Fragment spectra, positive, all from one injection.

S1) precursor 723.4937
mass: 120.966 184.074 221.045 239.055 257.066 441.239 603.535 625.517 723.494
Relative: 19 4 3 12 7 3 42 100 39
ion: - - - - - - [C37H72NaO4+] [C39H70NaO4+ (H3PO4 lost)] [C39H73NaO8P+ precursor]
Annotation: Likely formula C39H73O8P ([M+Na]+, ion C39H73NaO8P+). Class: Glycerophospholipids. Estimated probability 0.96. Retention time: 1132 s.

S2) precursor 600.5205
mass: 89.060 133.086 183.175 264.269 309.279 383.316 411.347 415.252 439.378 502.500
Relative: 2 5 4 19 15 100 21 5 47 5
ion: - - - [C18H34N+] [C20H37O2+] [C23H43O4+] [C25H47O4+] - [C27H51O4+] [C34H64NO+ (CH6O5 lost)]
Annotation: [M+NH4]+ of TG 32:0, C35H66O6 (rule-based lipid annotation). Sum composition; the individual chains are not resolved. Retention time: 1149 s.

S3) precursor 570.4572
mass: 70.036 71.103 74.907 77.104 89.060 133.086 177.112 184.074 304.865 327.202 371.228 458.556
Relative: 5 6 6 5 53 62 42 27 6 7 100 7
ion: - - - - [C4H9O2+] [C6H13O3+] [C8H17O4+] - - [C14H31O8+] [C16H35O9+] -
Annotation: Likely formula C29H60O9 ([M+NH4]+, ion C29H64NO9+). Estimated probability 0.91. Retention time: 1149 s.
Ranked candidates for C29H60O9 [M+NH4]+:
CCCCCCCCCCCC(C)OCCOCCOCCOCCOCCOCCOCCOCCO, p=23%
CCCCCCCCCCCCCOCCOCCOCCOCCOCCOCCOCCOCCO, p=6%
CCCCCCC(CCCCCC)OCCOCCOCCOCCOCCOCCOCCOCCO (in silico), p=3%
none of these, p=68%

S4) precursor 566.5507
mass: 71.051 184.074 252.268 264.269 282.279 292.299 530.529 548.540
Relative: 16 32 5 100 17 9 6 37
ion: - - [C17H34N+] [C18H34N+] [C18H36NO+] - [C36H68NO+ (2 H2O lost)] [C36H70NO2+ (H2O lost)]
Annotation: Head-group and chain ions give ceramide: Cer 18:1;O2/18:0, C36H71NO3, [M+H]+. Double-bond positions are not determined. Retention time: 1151 s.

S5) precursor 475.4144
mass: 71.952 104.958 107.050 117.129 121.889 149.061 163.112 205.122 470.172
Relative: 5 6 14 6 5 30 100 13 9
ion: - - [C7H7O+] - - [C9H9O2+] [C11H15O+] [C13H17O2+] -
Annotation: Likely formula C31H54O3 ([M+H]+, ion C31H55O3+). Class: Fatty Acyls. Estimated probability 0.98. Retention time: 1157 s.
Ranked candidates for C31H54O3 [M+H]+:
octadecyl 3-(3-tert-butyl-4-hydroxyphenyl)propanoate, CCCCCCCCCCCCCCCCCCOC(=O)CCc1ccc(O)c(C(C)(C)C)c1, p=36%
octadecyl 3-(3-butyl-4-hydroxyphenyl)propanoate, CCCCCCCCCCCCCCCCCCOC(=O)CCc1ccc(O)c(CCCC)c1, p=23%
octadecyl 3-(3,5-diethyl-4-hydroxyphenyl)propanoate, CCCCCCCCCCCCCCCCCCOC(=O)CCc1cc(CC)c(O)c(CC)c1, p=3%
none of these, p=38%

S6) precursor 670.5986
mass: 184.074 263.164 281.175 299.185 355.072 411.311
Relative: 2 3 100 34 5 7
ion: - - [C16H25O4+] [C16H27O5+] - -
Annotation: Best ion formula, uncertain: C40H80NO6+. Estimated probability 0.73. Retention time: 1158 s.

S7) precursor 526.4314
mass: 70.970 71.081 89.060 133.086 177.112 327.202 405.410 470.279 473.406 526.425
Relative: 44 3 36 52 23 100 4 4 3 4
ion: - - - - - [C14H31O8+] - - - -
Annotation: Likely formula C27H56O8 ([M+NH4]+, ion C27H60NO8+). Class: Organooxygen compounds. Estimated probability 0.94. Retention time: 1158 s.
Ranked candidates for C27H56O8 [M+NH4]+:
CCCCCCCCCCCCCOCCOCCOCCOCCOCCOCCOCCO, p=19%
CCCCCCCCCCCC(C)OCCOCCOCCOCCOCCOCCOCCO (in silico), p=10%
none of these, p=71%

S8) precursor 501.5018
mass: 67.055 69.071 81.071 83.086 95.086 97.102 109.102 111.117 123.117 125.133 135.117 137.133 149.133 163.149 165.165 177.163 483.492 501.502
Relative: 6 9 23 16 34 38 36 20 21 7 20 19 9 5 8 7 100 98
ion: [C5H7+] [C5H9+] [C6H9+] [C6H11+] [C7H11+] [C7H13+] [C8H13+] [C8H15+] [C9H15+] [C9H17+] [C10H15+] [C10H17+] [C11H17+] [C12H19+] - [C13H21+] [C35H63+ (H2O lost)] [C35H65O+ precursor]
Annotation: The ion is C35H65O+. Estimated probability 0.97. Retention time: 1173 s.
Ranked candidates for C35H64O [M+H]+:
pentatriaconta-6,9,26,29-tetraen-18-ol, CCCCCC=CCC=CCCCCCCCC(O)CCCCCCCC=CCC=CCCCCC, p=20%
none of these, p=80%

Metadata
MS platform: Q Exactive
Study design: LC-MS/MS data from mouse whole brain lipid extracts and lipid standard mixes were acquired to support FDR-controlled metabolite annotation for imaging mass spectrometry. The runs differ mainly in collision energy and sample type (brain extract vs standard mix).
Material: lipid standard mix
Run type: standard
Title: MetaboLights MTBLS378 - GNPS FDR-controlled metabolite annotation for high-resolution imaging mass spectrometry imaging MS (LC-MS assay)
